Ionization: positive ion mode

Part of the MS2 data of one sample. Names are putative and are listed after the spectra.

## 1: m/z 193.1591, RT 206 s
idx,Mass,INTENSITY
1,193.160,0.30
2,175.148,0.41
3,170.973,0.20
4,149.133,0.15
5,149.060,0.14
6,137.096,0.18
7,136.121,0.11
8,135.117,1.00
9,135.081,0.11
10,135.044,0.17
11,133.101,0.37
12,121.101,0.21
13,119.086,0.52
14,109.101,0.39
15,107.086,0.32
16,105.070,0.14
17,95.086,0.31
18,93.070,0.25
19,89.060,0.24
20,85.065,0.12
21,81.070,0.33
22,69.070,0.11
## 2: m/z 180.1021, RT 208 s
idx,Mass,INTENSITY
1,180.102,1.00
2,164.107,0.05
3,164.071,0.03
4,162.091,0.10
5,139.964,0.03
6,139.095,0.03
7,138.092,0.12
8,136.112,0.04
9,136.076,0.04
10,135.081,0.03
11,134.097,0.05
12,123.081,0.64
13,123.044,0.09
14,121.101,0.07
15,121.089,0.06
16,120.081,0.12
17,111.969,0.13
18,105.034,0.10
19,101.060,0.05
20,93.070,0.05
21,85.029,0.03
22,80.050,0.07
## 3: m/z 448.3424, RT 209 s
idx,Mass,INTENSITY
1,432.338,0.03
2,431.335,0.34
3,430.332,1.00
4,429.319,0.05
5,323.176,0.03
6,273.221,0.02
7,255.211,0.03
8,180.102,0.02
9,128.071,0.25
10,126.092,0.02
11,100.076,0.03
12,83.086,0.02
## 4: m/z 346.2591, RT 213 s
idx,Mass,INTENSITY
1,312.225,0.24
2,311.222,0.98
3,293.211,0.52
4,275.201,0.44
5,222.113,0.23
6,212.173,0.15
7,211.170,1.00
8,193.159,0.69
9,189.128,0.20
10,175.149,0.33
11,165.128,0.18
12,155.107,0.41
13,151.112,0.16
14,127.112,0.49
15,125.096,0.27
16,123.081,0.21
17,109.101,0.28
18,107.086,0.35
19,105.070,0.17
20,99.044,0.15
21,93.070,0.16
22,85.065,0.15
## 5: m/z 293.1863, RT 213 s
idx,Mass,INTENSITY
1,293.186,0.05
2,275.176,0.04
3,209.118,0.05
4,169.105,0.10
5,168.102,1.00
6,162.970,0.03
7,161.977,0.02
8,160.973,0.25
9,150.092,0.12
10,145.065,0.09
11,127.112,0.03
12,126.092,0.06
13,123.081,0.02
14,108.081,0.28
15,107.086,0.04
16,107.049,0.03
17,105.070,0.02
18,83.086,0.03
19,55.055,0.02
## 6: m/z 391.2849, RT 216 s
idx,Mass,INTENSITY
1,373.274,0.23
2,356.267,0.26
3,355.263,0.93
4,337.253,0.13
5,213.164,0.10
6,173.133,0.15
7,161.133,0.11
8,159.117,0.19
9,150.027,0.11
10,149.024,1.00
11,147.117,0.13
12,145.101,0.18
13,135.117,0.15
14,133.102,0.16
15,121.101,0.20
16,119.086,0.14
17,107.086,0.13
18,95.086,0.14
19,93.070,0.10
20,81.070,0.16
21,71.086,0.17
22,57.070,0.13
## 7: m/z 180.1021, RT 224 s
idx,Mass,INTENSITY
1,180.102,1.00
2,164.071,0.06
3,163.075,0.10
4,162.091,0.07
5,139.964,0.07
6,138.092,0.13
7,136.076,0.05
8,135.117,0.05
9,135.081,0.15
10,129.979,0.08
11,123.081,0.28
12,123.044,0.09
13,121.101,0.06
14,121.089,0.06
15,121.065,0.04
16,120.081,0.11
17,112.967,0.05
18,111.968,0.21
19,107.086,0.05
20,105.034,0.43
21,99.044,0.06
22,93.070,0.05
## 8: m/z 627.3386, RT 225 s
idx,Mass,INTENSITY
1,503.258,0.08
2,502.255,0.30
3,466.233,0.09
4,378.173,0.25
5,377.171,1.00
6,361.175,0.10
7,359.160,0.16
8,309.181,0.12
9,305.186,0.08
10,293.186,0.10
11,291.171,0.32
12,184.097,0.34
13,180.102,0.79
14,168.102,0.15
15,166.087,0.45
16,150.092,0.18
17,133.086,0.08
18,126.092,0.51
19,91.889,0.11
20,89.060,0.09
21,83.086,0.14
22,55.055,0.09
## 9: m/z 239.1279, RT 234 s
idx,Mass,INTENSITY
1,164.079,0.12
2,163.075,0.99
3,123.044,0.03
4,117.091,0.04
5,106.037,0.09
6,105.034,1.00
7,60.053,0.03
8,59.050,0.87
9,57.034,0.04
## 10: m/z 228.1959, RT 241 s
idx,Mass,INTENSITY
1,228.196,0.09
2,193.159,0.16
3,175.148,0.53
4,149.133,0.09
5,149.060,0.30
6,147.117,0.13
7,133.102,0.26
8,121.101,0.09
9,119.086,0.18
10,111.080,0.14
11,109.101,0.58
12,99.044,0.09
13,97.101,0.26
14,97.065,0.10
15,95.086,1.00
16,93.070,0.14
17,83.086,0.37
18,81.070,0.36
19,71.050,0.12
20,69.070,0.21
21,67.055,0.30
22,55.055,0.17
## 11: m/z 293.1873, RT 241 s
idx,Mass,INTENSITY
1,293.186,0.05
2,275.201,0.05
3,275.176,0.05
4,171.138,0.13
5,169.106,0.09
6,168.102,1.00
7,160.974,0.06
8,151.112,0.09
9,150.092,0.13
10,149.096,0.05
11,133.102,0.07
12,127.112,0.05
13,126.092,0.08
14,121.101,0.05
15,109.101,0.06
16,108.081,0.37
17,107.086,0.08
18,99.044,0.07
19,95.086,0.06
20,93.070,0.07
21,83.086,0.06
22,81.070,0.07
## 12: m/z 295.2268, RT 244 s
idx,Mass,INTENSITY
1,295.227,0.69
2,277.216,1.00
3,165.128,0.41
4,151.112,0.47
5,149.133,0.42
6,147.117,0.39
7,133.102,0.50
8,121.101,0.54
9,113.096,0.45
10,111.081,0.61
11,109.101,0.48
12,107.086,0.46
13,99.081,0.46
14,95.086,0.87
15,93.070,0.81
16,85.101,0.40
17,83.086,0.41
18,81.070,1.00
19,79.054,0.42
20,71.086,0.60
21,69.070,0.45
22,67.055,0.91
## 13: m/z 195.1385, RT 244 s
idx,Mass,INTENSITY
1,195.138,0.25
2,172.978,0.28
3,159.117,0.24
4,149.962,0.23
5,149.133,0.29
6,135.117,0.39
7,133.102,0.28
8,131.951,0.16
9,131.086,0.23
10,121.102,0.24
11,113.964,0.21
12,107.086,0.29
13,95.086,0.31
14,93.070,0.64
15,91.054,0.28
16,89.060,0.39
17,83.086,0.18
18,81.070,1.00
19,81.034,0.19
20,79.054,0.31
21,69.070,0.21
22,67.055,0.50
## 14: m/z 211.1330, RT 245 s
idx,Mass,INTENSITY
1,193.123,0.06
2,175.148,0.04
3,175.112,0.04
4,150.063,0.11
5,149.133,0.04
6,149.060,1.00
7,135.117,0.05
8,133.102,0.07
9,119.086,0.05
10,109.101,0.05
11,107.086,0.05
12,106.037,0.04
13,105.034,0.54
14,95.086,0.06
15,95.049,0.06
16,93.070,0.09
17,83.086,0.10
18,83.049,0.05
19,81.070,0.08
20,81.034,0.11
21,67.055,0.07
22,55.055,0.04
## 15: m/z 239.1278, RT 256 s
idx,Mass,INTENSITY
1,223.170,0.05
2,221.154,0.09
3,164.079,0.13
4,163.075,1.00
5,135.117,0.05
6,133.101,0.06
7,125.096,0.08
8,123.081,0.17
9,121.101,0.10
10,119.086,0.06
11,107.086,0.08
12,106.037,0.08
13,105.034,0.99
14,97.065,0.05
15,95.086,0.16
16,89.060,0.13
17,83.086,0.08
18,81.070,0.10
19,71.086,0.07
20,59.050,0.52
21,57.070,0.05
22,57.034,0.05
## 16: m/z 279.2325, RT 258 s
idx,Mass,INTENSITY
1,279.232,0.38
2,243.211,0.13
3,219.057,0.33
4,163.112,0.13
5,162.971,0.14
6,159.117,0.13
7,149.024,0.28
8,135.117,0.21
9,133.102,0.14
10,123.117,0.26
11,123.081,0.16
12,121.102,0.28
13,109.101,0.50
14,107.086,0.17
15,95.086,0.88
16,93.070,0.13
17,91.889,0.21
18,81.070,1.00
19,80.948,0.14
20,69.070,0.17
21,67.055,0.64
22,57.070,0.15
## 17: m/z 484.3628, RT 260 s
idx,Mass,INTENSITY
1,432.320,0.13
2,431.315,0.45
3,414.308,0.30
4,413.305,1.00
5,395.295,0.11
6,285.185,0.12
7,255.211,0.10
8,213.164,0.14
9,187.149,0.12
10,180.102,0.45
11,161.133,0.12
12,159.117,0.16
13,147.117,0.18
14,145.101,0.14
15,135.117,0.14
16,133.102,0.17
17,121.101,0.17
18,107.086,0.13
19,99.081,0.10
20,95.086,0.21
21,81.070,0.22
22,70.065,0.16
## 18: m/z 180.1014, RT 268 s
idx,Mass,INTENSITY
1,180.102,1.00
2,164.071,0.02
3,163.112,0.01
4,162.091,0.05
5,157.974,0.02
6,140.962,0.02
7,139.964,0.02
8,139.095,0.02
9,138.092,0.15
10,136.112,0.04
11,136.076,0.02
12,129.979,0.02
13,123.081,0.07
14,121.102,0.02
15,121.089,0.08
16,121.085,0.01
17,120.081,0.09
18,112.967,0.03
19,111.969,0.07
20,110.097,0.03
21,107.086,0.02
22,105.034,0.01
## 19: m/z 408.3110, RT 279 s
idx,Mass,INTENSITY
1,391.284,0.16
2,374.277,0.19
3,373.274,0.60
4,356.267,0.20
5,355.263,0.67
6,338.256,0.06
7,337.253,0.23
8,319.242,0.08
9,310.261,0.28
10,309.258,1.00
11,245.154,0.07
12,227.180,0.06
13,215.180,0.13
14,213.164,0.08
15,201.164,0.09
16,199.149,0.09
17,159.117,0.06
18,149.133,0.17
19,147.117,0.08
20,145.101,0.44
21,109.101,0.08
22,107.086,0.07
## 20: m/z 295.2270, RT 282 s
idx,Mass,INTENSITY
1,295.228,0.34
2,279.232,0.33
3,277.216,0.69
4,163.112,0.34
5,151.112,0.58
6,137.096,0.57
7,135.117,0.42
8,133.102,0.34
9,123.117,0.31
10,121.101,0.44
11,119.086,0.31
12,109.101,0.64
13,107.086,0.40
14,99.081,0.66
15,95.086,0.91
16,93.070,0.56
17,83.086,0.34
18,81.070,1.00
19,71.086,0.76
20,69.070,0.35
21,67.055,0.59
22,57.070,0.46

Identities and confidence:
1 (193.1591): Ion C13H21O+, likely [M+H]+ of C13H20O; structure open.
Possible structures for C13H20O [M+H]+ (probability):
- 0.40 Ionone, CC(=O)C=CC1C(C)=CCCC1(C)C
- 0.11 pseudoionone, CC(=O)C=CC=C(C)CCC=C(C)C
- 0.49 none of these
Assigned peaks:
- 69.070 C5H9+ loss of C8H12O
- 81.070 C6H9+ loss of C7H12O
- 85.065 C5H9O+ loss of C8H12
- 93.070 C7H9+ loss of C6H12O
- 95.086 C7H11+ loss of C6H10O
- 105.070 C8H9+ loss of C5H12O
- 107.086 C8H11+ loss of C5H10O
- 109.101 C8H13+ loss of C5H8O
- 119.086 C9H11+ loss of C4H10O
- 121.101 C9H13+ loss of C4H8O
- 133.101 C10H13+ loss of C3H8O
- 135.081 C9H11O+ loss of C4H10
- 135.117 C10H15+ loss of C3H6O
- 137.096 C9H13O+ loss of C4H8
- 149.133 C11H17+ loss of C2H4O
- 175.148 C13H19+ loss of H2O
- 193.160 precursor
2 (180.1021): The ion is C10H14NO2+.
Assigned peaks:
- 80.050 C5H6N+ loss of C5H8O2
- 85.029 C4H5O2+ loss of C6H9N
- 93.070 C7H9+ loss of C3H5NO2
- 101.060 C5H9O2+ loss of C5H5N
- 105.034 C7H5O+ loss of C3H9NO
- 120.081 C8H10N+ loss of C2H4O2
- 121.101 C9H13+ loss of CHNO2
- 123.044 C7H7O2+ loss of C3H7N
- 123.081 C8H11O+ loss of C2H3NO
- 134.097 C9H12N+ loss of CH2O2
- 135.081 C9H11O+ loss of CH3NO
- 136.076 C8H10NO+ loss of C2H4O
- 136.112 C9H14N+ loss of CO2
- 138.092 C8H12NO+ loss of C2H2O
- 162.091 C10H12NO+ loss of H2O
- 164.071 C9H10NO2+ loss of CH4
- 180.102 precursor
3 (448.3424): The ion is C27H46NO4+. Class: Steroids and steroid derivatives. Estimated probability 1.00.
Assigned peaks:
- 128.071 C6H10NO2+
- 430.332 C27H44NO3+ loss of H2O
4 (346.2591): Ion C18H36NO5+, likely [M+NH4]+ of C18H32O5; structure open. Estimated probability 0.92.
Assigned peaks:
- 85.065 C5H9O+
- 93.070 C7H9+
- 99.044 C5H7O2+
- 105.070 C8H9+
- 107.086 C8H11+
- 109.101 C8H13+
- 123.081 C8H11O+
- 125.096 C8H13O+
- 127.112 C8H15O+
- 151.112 C10H15O+ loss of C8H21NO4
- 155.107 C9H15O2+ loss of C9H21NO3
- 165.128 C11H17O+ loss of C7H19NO4
- 175.149 C13H19+ loss of C5H17NO5
- 189.128 C13H17O+ loss of C5H19NO4
- 211.170 C13H23O2+ loss of C5H13NO3
- 275.201 C18H27O2+ loss of H9NO3
- 293.211 C18H29O3+ loss of 2 H2O + NH3
- 311.222 C18H31O4+ loss of H2O + NH3
5 (293.1863): The ion is C16H25N2O3+. Possibly formed in the source. Estimated probability 0.98.
Assigned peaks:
- 108.081 C7H10N+ loss of C9H15NO3
- 126.092 C7H12NO+ loss of C9H13NO2
- 145.065 C10H9O+ loss of C6H16N2O2
- 150.092 C9H12NO+ loss of C7H13NO2
- 168.102 C9H14NO2+ loss of C7H11NO
- 209.118 C12H17O3+ loss of C4H8N2
- 275.176 C16H23N2O2+ loss of H2O
- 293.186 precursor
6 (391.2849): The ion is C24H39O4+. Class: Steroids and steroid derivatives. Estimated probability 1.00.
Assigned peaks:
- 57.070 C4H9+
- 71.086 C5H11+
- 81.070 C6H9+
- 93.070 C7H9+
- 95.086 C7H11+
- 107.086 C8H11+
- 119.086 C9H11+
- 121.101 C9H13+
- 133.102 C10H13+
- 135.117 C10H15+
- 145.101 C11H13+
- 147.117 C11H15+
- 149.024 C8H5O3+
- 159.117 C12H15+
- 161.133 C12H17+
- 173.133 C13H17+
- 213.164 C16H21+ loss of C8H18O4
- 337.253 C24H33O+ loss of 3 H2O
- 355.263 C24H35O2+ loss of 2 H2O
- 373.274 C24H37O3+ loss of H2O
7 (180.1021): The ion is C10H14NO2+. Possibly formed in the source. Estimated probability 1.00.
Assigned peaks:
- 93.070 C7H9+ loss of C3H5NO2
- 99.044 C5H7O2+ loss of C5H7N
- 105.034 C7H5O+ loss of C3H9NO
- 107.086 C8H11+ loss of C2H3NO2
- 120.081 C8H10N+ loss of C2H4O2
- 121.065 C8H9O+ loss of C2H5NO
- 121.089 C8H11N+•
- 121.101 C9H13+ loss of CHNO2
- 123.044 C7H7O2+ loss of C3H7N
- 123.081 C8H11O+ loss of C2H3NO
- 135.081 C9H11O+ loss of CH3NO
- 136.076 C8H10NO+ loss of C2H4O
- 138.092 C8H12NO+ loss of C2H2O
- 162.091 C10H12NO+ loss of H2O
- 163.075 C10H11O2+ loss of NH3
- 164.071 C9H10NO2+ loss of CH4
- 180.102 precursor
8 (627.3386): Ion C33H47N4O8+, likely [M+H]+ of C33H46N4O8; structure open. Class: Tetrapyrroles and derivatives. Estimated probability 0.91.
Assigned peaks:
- 55.055 C4H7+
- 83.086 C6H11+
- 126.092 C7H12NO+
- 150.092 C9H12NO+
- 166.087 C9H12NO2+
- 168.102 C9H14NO2+
- 180.102 C10H14NO2+
- 184.097 C9H14NO3+
- 291.171 C16H23N2O3+
- 293.186 C16H25N2O3+
- 305.186 C17H25N2O3+
- 309.181 C16H25N2O4+
- 359.160 C19H23N2O5+
- 377.171 C19H25N2O6+
- 466.233 C26H32N3O5+ loss of C7H15NO3
- 502.255 C26H36N3O7+ loss of C7H11NO
9 (239.1279): Ion C13H19O4+, likely [M+H]+ of C13H18O4; structure open. Class: Benzene and substituted derivatives.
Possible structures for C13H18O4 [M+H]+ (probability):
- 0.05 1-(1-hydroxypropan-2-yloxy)propan-2-yl benzoate, CC(CO)OCC(C)OC(=O)c1ccccc1
- 0.04 3-(3-hydroxypropoxy)propyl benzoate, O=C(OCCCOCCCO)c1ccccc1
- 0.03 1-(2-hydroxypropoxy)propan-2-yl benzoate, CC(O)COCC(C)OC(=O)c1ccccc1
- 0.88 none of these
Assigned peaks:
- 57.034 C3H5O+ loss of C10H14O3
- 59.050 C3H7O+ loss of C10H12O3
- 105.034 C7H5O+ loss of C6H14O3
- 117.091 C6H13O2+ loss of C7H6O2
- 163.075 C10H11O2+ loss of C3H8O2
10 (228.1959): The ion is C13H26NO2+. Class: Fatty Acyls. Estimated probability 1.00.
Assigned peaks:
- 55.055 C4H7+ loss of C9H19NO2
- 67.055 C5H7+ loss of C8H19NO2
- 69.070 C5H9+ loss of C8H17NO2
- 71.050 C4H7O+ loss of C9H19NO
- 81.070 C6H9+ loss of C7H17NO2
- 83.086 C6H11+ loss of C7H15NO2
- 93.070 C7H9+ loss of C6H17NO2
- 95.086 C7H11+ loss of C6H15NO2
- 97.065 C6H9O+ loss of C7H17NO
- 97.101 C7H13+ loss of C6H13NO2
- 99.044 C5H7O2+ loss of C8H19N
- 109.101 C8H13+ loss of C5H13NO2
- 111.080 C7H11O+ loss of C6H15NO
- 119.086 C9H11+ loss of C4H15NO2
- 121.101 C9H13+ loss of C4H13NO2
- 133.102 C10H13+ loss of C3H13NO2
- 147.117 C11H15+ loss of C2H11NO2
- 149.133 C11H17+ loss of C2H9NO2
- 175.148 C13H19+ loss of 2 H2O + NH3
- 193.159 C13H21O+ loss of H2O + NH3
- 228.196 precursor
11 (293.1873): The ion is C16H25N2O3+. Possibly formed in the source.
Assigned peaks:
- 81.070 C6H9+
- 83.086 C6H11+
- 93.070 C7H9+
- 95.086 C7H11+ loss of C9H14N2O3
- 99.044 C5H7O2+ loss of C11H18N2O
- 107.086 C8H11+ loss of C8H14N2O3
- 108.081 C7H10N+ loss of C9H15NO3
- 109.101 C8H13+ loss of C8H12N2O3
- 121.101 C9H13+ loss of C7H12N2O3
- 126.092 C7H12NO+ loss of C9H13NO2
- 127.112 C8H15O+ loss of C8H10N2O2
- 133.102 C10H13+ loss of C6H12N2O3
- 149.096 C10H13O+ loss of C6H12N2O2
- 150.092 C9H12NO+ loss of C7H13NO2
- 151.112 C10H15O+ loss of C6H10N2O2
- 168.102 C9H14NO2+ loss of C7H11NO
- 171.138 C10H19O2+ loss of C6H6N2O
- 275.176 C16H23N2O2+ loss of H2O
- 293.186 precursor
12 (295.2268): The ion is C18H31O3+. Estimated probability 1.00.
Assigned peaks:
- 67.055 C5H7+
- 69.070 C5H9+
- 71.086 C5H11+
- 79.054 C6H7+
- 81.070 C6H9+
- 83.086 C6H11+
- 85.101 C6H13+
- 93.070 C7H9+
- 95.086 C7H11+
- 99.081 C6H11O+ loss of C12H20O2
- 107.086 C8H11+ loss of C10H20O3
- 109.101 C8H13+ loss of C10H18O3
- 111.081 C7H11O+ loss of C11H20O2
- 113.096 C7H13O+ loss of C11H18O2
- 121.101 C9H13+ loss of C9H18O3
- 133.102 C10H13+ loss of C8H18O3
- 147.117 C11H15+ loss of C7H16O3
- 149.133 C11H17+ loss of C7H14O3
- 151.112 C10H15O+ loss of C8H16O2
- 165.128 C11H17O+ loss of C7H14O2
- 277.216 C18H29O2+ loss of H2O
- 295.227 precursor
13 (195.1385): The ion is C12H19O2+.
Assigned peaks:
- 67.055 C5H7+ loss of C7H12O2
- 69.070 C5H9+ loss of C7H10O2
- 79.054 C6H7+ loss of C6H12O2
- 81.034 C5H5O+ loss of C7H14O
- 81.070 C6H9+ loss of C6H10O2
- 83.086 C6H11+ loss of C6H8O2
- 91.054 C7H7+ loss of C5H12O2
- 93.070 C7H9+ loss of C5H10O2
- 95.086 C7H11+ loss of C5H8O2
- 107.086 C8H11+ loss of C4H8O2
- 121.102 C9H13+ loss of C3H6O2
- 131.086 C10H11+ loss of C2H8O2
- 133.102 C10H13+ loss of C2H6O2
- 135.117 C10H15+ loss of C2H4O2
- 149.133 C11H17+ loss of CH2O2
- 159.117 C12H15+ loss of 2 H2O
- 195.138 precursor
14 (211.1330): The ion is C12H19O3+. Estimated probability 1.00.
Assigned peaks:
- 67.055 C5H7+ loss of C7H12O3
- 81.034 C5H5O+ loss of C7H14O2
- 81.070 C6H9+ loss of C6H10O3
- 83.049 C5H7O+ loss of C7H12O2
- 83.086 C6H11+ loss of C6H8O3
- 93.070 C7H9+ loss of C5H10O3
- 95.049 C6H7O+ loss of C6H12O2
- 95.086 C7H11+ loss of C5H8O3
- 105.034 C7H5O+ loss of C5H14O2
- 107.086 C8H11+ loss of C4H8O3
- 109.101 C8H13+ loss of C4H6O3
- 119.086 C9H11+ loss of C3H8O3
- 133.102 C10H13+ loss of C2H6O3
- 135.117 C10H15+ loss of C2H4O3
- 149.060 C9H9O2+ loss of C3H10O
- 193.123 C12H17O2+ loss of H2O
15 (239.1278): Ion C13H19O4+, likely [M+H]+ of C13H18O4; structure open. Class: Benzene and substituted derivatives.
Possible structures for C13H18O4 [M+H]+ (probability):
- 0.10 1-(2-hydroxypropoxy)propan-2-yl benzoate, CC(O)COCC(C)OC(=O)c1ccccc1
- 0.90 none of these
Assigned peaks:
- 57.034 C3H5O+ loss of C10H14O3
- 57.070 C4H9+ loss of C9H10O4
- 59.050 C3H7O+ loss of C10H12O3
- 71.086 C5H11+ loss of C8H8O4
- 81.070 C6H9+ loss of C7H10O4
- 83.086 C6H11+ loss of C7H8O4
- 89.060 C4H9O2+ loss of C9H10O2
- 95.086 C7H11+ loss of C6H8O4
- 97.065 C6H9O+ loss of C7H10O3
- 105.034 C7H5O+ loss of C6H14O3
- 107.086 C8H11+ loss of C5H8O4
- 119.086 C9H11+ loss of C4H8O4
- 121.101 C9H13+ loss of C4H6O4
- 123.081 C8H11O+ loss of C5H8O3
- 125.096 C8H13O+ loss of C5H6O3
- 133.101 C10H13+ loss of C3H6O4
- 135.117 C10H15+ loss of C3H4O4
- 163.075 C10H11O2+ loss of C3H8O2
16 (279.2325): The ion is C18H31O2+. Class: Fatty Acyls. Estimated probability 1.00.
Assigned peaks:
- 57.070 C4H9+
- 67.055 C5H7+
- 69.070 C5H9+
- 81.070 C6H9+ loss of C12H22O2
- 93.070 C7H9+ loss of C11H22O2
- 95.086 C7H11+ loss of C11H20O2
- 107.086 C8H11+ loss of C10H20O2
- 109.101 C8H13+ loss of C10H18O2
- 121.102 C9H13+ loss of C9H18O2
- 123.081 C8H11O+ loss of C10H20O
- 123.117 C9H15+ loss of C9H16O2
- 133.102 C10H13+ loss of C8H18O2
- 135.117 C10H15+ loss of C8H16O2
- 163.112 C11H15O+ loss of C7H16O
- 243.211 C18H27+ loss of 2 H2O
- 279.232 precursor
17 (484.3628): The ion is C27H50NO6+. Class: Steroids and steroid derivatives.
Assigned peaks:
- 81.070 C6H9+
- 95.086 C7H11+
- 99.081 C6H11O+
- 107.086 C8H11+
- 121.101 C9H13+
- 133.102 C10H13+
- 135.117 C10H15+
- 145.101 C11H13+
- 147.117 C11H15+
- 159.117 C12H15+
- 161.133 C12H17+
- 180.102 C10H14NO2+
- 187.149 C14H19+
- 213.164 C16H21+
- 255.211 C19H27+
- 395.295 C27H39O2+ loss of H11NO4
- 413.305 C27H41O3+ loss of H9NO3
- 431.315 C27H43O4+ loss of 2 H2O + NH3
18 (180.1014): The ion is C10H14NO2+.
Assigned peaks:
- 105.034 C7H5O+ loss of C3H9NO
- 107.086 C8H11+ loss of C2H3NO2
- 110.097 C7H12N+ loss of C3H2O2
- 120.081 C8H10N+ loss of C2H4O2
- 121.089 C8H11N+•
- 121.102 C9H13+ loss of CHNO2
- 123.081 C8H11O+ loss of C2H3NO
- 136.076 C8H10NO+ loss of C2H4O
- 136.112 C9H14N+ loss of CO2
- 138.092 C8H12NO+ loss of C2H2O
- 162.091 C10H12NO+ loss of H2O
- 164.071 C9H10NO2+ loss of CH4
- 180.102 precursor
19 (408.3110): C24H38O4, [M+NH4]+: 12-Ketolithocholic acid or an isomer (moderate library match). CC(CCC(=O)O)C1CCC2C3CCC4CC(O)CCC4(C)C3CC(=O)C12C.
Assigned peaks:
- 107.086 C8H11+
- 109.101 C8H13+
- 145.101 C11H13+
- 147.117 C11H15+
- 149.133 C11H17+
- 159.117 C12H15+
- 199.149 C15H19+
- 201.164 C15H21+
- 213.164 C16H21+ loss of C8H21NO4
- 215.180 C16H23+ loss of C8H19NO4
- 309.258 C23H33+ loss of CH9NO4
- 337.253 C24H33O+ loss of H9NO3
- 355.263 C24H35O2+ loss of 2 H2O + NH3
- 373.274 C24H37O3+ loss of H2O + NH3
- 391.284 C24H39O4+ loss of NH3
20 (295.2270): The ion is C18H31O3+.
Assigned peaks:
- 57.070 C4H9+
- 67.055 C5H7+
- 69.070 C5H9+
- 71.086 C5H11+
- 81.070 C6H9+
- 83.086 C6H11+
- 93.070 C7H9+
- 95.086 C7H11+
- 99.081 C6H11O+ loss of C12H20O2
- 107.086 C8H11+ loss of C10H20O3
- 109.101 C8H13+ loss of C10H18O3
- 119.086 C9H11+ loss of C9H20O3
- 121.101 C9H13+ loss of C9H18O3
- 123.117 C9H15+ loss of C9H16O3
- 133.102 C10H13+ loss of C8H18O3
- 135.117 C10H15+ loss of C8H16O3
- 137.096 C9H13O+ loss of C9H18O2
- 151.112 C10H15O+ loss of C8H16O2
- 163.112 C11H15O+ loss of C7H16O2
- 277.216 C18H29O2+ loss of H2O
- 295.228 precursor
